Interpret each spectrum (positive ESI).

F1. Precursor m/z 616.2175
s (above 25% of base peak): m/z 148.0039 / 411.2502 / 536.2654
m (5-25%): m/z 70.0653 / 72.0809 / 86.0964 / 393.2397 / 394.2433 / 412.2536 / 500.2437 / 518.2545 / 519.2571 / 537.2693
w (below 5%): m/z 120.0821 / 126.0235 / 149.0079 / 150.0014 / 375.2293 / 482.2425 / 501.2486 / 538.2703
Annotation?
C26H43NNaO10S2+; most likely C26H43NO10S2 as [M+Na]+. No structure assigned. tR 2.9 min.
Peaks: m/z 536.2654 C26H43NNaO7S+ loss of SO3; m/z 518.2545 C26H41NNaO6S+ loss of H2O4S; m/z 411.2502 C24H36NaO4+; m/z 86.0964 C5H12N+; m/z 72.0809 C4H10N+; m/z 70.0653 C4H8N+
Candidates for C26H43NO10S2 [M+Na]+, with the chance of each: CC(CCC(=O)NCCS(=O)(=O)O)C1CCC2C3C(=O)CC4CC(OS(=O)(=O)O)CCC4(C)C3CC(O)C12C (in silico) (7%); CC(CCC(=O)NCCS(=O)(=O)O)C1CCC2C3C(OS(=O)(=O)O)CC4CC(=O)CCC4(C)C3CC(O)C12C (in silico) (4%); other (89%)

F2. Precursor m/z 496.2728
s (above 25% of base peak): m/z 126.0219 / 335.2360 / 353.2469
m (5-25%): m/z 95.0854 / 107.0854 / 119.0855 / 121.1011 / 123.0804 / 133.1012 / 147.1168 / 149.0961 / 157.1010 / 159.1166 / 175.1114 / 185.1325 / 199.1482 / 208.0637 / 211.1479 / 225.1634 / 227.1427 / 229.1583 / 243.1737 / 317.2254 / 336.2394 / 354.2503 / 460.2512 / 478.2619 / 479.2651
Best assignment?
The ion is C26H42NO6S+. tR 2.9 min.
Peaks: m/z 478.2619 C26H40NO5S+ loss of H2O; m/z 460.2512 C26H38NO4S+ loss of 2 H2O; m/z 353.2469 C24H33O2+; m/z 335.2360 C24H31O+; m/z 317.2254 C24H29+; m/z 243.1737 C17H23O+; m/z 229.1583 C16H21O+; m/z 227.1427 C16H19O+; m/z 225.1634 C17H21+; m/z 211.1479 C16H19+; m/z 208.0637 C7H14NO4S+; m/z 199.1482 C15H19+; m/z 185.1325 C14H17+; m/z 175.1114 C12H15O+; m/z 159.1166 C12H15+; m/z 157.1010 C12H13+; m/z 149.0961 C10H13O+; m/z 147.1168 C11H15+; m/z 133.1012 C10H13+; m/z 126.0219 C2H8NO3S+; m/z 123.0804 C8H11O+; m/z 121.1011 C9H13+; m/z 119.0855 C9H11+; m/z 107.0854 C8H11+; m/z 95.0854 C7H11+

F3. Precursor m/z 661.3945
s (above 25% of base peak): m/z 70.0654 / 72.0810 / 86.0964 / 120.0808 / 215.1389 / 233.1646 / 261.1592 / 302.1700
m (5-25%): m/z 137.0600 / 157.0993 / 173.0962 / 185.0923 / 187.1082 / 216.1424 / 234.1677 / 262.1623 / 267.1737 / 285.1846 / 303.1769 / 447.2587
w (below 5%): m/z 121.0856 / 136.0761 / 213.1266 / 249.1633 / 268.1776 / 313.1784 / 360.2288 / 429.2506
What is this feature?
C33H53N6O8+; most likely C33H52N6O8 as [M+H]+. No structure assigned. tR 2.9 min.
Peaks: m/z 360.2288 C20H30N3O3+; m/z 303.1769 C11H23N6O4+; m/z 302.1700 C13H24N3O5+; m/z 285.1846 C19H25O2+; m/z 267.1737 C19H23O+; m/z 261.1592 C15H21N2O2+; m/z 233.1646 C14H21N2O+; m/z 215.1389 C10H19N2O3+; m/z 187.1082 C8H15N2O3+; m/z 185.0923 C8H13N2O3+; m/z 173.0962 C12H13O+; m/z 137.0600 C8H9O2+; m/z 120.0808 C8H10N+; m/z 86.0964 C5H12N+; m/z 72.0810 C4H10N+; m/z 70.0654 C4H8N+
Candidates for C33H52N6O8 [M+H]+, with the chance of each: CC(C)CC(NC(=O)C(N)Cc1ccccc1)C(=O)NC(C(=O)NC(CO)C(=O)N1CCCC1C(=O)NC(C(=O)O)C(C)C)C(C)C (in silico) (14%); other (86%)

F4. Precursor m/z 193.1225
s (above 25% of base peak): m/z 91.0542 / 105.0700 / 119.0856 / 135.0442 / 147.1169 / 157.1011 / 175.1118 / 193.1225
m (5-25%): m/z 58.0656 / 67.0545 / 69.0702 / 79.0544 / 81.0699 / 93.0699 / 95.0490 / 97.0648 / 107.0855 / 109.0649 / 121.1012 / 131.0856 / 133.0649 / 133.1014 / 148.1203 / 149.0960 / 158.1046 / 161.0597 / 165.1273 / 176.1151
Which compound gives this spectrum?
The ion is C12H17O2+. Possibly formed in the source. tR 2.9 min.
Peaks: m/z 193.1225 C12H17O2+ (precursor); m/z 175.1118 C12H15O+ loss of H2O; m/z 165.1273 C11H17O+ loss of CO; m/z 157.1011 C12H13+ loss of 2 H2O; m/z 149.0960 C10H13O+ loss of C2H4O; m/z 147.1169 C11H15+ loss of CH2O2; m/z 135.0442 C8H7O2+ loss of C4H10; m/z 133.1014 C10H13+ loss of C2H4O2; m/z 133.0649 C9H9O+ loss of C3H8O; m/z 131.0856 C10H11+ loss of C2H6O2; m/z 121.1012 C9H13+ loss of C3H4O2; m/z 119.0856 C9H11+ loss of C3H6O2; m/z 109.0649 C7H9O+ loss of C5H8O; m/z 107.0855 C8H11+ loss of C4H6O2; m/z 105.0700 C8H9+ loss of C4H8O2; m/z 97.0648 C6H9O+ loss of C6H8O; m/z 95.0490 C6H7O+ loss of C6H10O; m/z 93.0699 C7H9+; m/z 91.0542 C7H7+; m/z 81.0699 C6H9+; m/z 79.0544 C6H7+; m/z 69.0702 C5H9+; m/z 67.0545 C5H7+

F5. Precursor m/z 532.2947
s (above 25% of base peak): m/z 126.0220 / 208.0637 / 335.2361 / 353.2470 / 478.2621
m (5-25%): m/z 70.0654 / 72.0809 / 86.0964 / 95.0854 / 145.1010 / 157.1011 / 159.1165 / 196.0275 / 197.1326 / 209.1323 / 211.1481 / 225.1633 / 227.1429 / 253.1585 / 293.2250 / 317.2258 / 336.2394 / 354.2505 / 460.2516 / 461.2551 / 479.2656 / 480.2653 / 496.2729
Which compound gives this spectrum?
Level 3: related to the [M+H]+ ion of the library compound, CC(CCC(=O)NCCS(=O)(=O)O)C1CCC2C3C(O)CC4CC(=O)CCC4(C)C3CC(O)C12C, with +H2O (+18.0106 Da). That gives C26H46NO8S+. The scaffold is a hypothesis. tR 2.9 min.
Peaks: m/z 496.2729 C26H42NO6S+ loss of 2 H2O; m/z 478.2621 C26H40NO5S+ loss of 3 H2O; m/z 460.2516 C26H38NO4S+ loss of H8O4; m/z 353.2470 C24H33O2+; m/z 335.2361 C24H31O+; m/z 317.2258 C24H29+; m/z 253.1585 C18H21O+; m/z 227.1429 C16H19O+; m/z 225.1633 C17H21+; m/z 211.1481 C16H19+; m/z 209.1323 C16H17+; m/z 208.0637 C7H14NO4S+; m/z 197.1326 C15H17+; m/z 159.1165 C12H15+; m/z 157.1011 C12H13+; m/z 145.1010 C11H13+; m/z 126.0220 C2H8NO3S+

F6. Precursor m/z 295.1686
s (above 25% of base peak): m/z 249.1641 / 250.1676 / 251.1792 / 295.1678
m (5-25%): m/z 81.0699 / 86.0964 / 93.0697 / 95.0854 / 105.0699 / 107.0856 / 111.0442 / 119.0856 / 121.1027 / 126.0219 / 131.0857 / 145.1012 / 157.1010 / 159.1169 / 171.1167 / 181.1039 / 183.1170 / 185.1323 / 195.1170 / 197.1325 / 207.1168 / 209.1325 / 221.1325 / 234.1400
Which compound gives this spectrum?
The ion is C20H23O2+. tR 2.9 min.
Peaks: m/z 295.1678 C20H23O2+ (precursor); m/z 251.1792 C19H23+ loss of CO2; m/z 249.1641 C19H21+ loss of CH2O2; m/z 221.1325 C17H17+ loss of C3H6O2; m/z 209.1325 C16H17+ loss of C4H6O2; m/z 207.1168 C16H15+ loss of C4H8O2; m/z 197.1325 C15H17+ loss of C5H6O2; m/z 195.1170 C15H15+; m/z 185.1323 C14H17+; m/z 183.1170 C14H15+; m/z 171.1167 C13H15+; m/z 159.1169 C12H15+; m/z 157.1010 C12H13+; m/z 145.1012 C11H13+; m/z 131.0857 C10H11+; m/z 119.0856 C9H11+; m/z 111.0442 C6H7O2+; m/z 107.0856 C8H11+; m/z 105.0699 C8H9+; m/z 95.0854 C7H11+; m/z 93.0697 C7H9+; m/z 81.0699 C6H9+
Candidates for C20H22O2 [M+H]+, with the chance of each: C=C(C)c1ccc2c(c1)CCC1C3=C(CCC21C)C(=O)OC3 (24%); MF-EA-705alpha, C=CC=Cc1cc(C)ccc1C(C)=CC=CC=CCC(=O)O (4%); other (72%)

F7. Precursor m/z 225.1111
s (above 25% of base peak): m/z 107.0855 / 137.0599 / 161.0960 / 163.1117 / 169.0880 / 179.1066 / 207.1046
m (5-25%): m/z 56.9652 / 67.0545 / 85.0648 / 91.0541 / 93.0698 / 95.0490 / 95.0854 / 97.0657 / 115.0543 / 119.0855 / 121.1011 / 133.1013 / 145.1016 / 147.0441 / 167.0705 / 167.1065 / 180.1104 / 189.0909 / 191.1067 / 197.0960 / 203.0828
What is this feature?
The ion is C12H17O4+. tR 2.9 min.
Peaks: m/z 189.0909 C12H13O2+ loss of 2 H2O; m/z 179.1066 C11H15O2+ loss of CH2O2; m/z 167.1065 C10H15O2+ loss of C2H2O2; m/z 167.0705 C9H11O3+ loss of C3H6O; m/z 163.1117 C11H15O+ loss of CH2O3; m/z 161.0960 C11H13O+ loss of CH2O2 + H2O; m/z 147.0441 C9H7O2+ loss of C3H10O2; m/z 145.1016 C11H13+ loss of CH4O4; m/z 137.0599 C8H9O2+ loss of C4H8O2; m/z 133.1013 C10H13+ loss of C2H4O4; m/z 121.1011 C9H13+; m/z 119.0855 C9H11+; m/z 115.0543 C9H7+; m/z 107.0855 C8H11+; m/z 97.0657 C6H9O+; m/z 95.0854 C7H11+; m/z 95.0490 C6H7O+; m/z 93.0698 C7H9+; m/z 91.0541 C7H7+; m/z 85.0648 C5H9O+; m/z 67.0545 C5H7+

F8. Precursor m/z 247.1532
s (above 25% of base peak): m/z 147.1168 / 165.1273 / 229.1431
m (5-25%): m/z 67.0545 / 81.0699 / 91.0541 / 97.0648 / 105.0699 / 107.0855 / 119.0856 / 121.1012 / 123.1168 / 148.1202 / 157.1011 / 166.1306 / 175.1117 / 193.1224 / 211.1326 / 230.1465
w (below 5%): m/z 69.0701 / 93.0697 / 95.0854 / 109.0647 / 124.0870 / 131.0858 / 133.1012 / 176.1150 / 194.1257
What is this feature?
C12H23O5+; most likely C12H22O5 as [M+H]+. No structure assigned. tR 2.9 min.
Peaks: m/z 229.1431 C12H21O4+ loss of H2O; m/z 211.1326 C12H19O3+ loss of 2 H2O; m/z 193.1224 C12H17O2+ loss of 3 H2O; m/z 175.1117 C12H15O+ loss of H8O4; m/z 165.1273 C11H17O+ loss of CH6O4; m/z 157.1011 C12H13+ loss of H10O5; m/z 147.1168 C11H15+; m/z 133.1012 C10H13+; m/z 123.1168 C9H15+; m/z 121.1012 C9H13+; m/z 119.0856 C9H11+; m/z 107.0855 C8H11+; m/z 105.0699 C8H9+; m/z 97.0648 C6H9O+; m/z 93.0697 C7H9+; m/z 91.0541 C7H7+; m/z 81.0699 C6H9+; m/z 69.0701 C5H9+; m/z 67.0545 C5H7+
Candidates for C12H22O5 [M+H]+, with the chance of each: 3-hydroxydodecanedioic acid, O=C(O)CCCCCCCCC(O)CC(=O)O (30%); 6-hydroxydodecanedioic acid, O=C(O)CCCCCC(O)CCCCC(=O)O (8%); 5-hydroxydodecanedioic acid, O=C(O)CCCCCCC(O)CCCC(=O)O (5%); other (57%)

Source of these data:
Species: Mus musculus
Mass spectrometer: Q-Exactive
Preparation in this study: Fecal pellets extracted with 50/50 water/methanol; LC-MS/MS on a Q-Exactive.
Latitude and longitude as deposited: 32.84 N, 117.26 W
Material: feces
Medium: high-fat diet
Treatment: intermittent hypoxia (IHH)
Dose: 8 weeks
Setting: In chamber
Genotype: LDLR knockout
Time: collection 9
Cage: 2
Extract: 50/50 water/methanol
Study: Mouse Fecal Metabolites
Tags: Mouse, Fecal, Feces
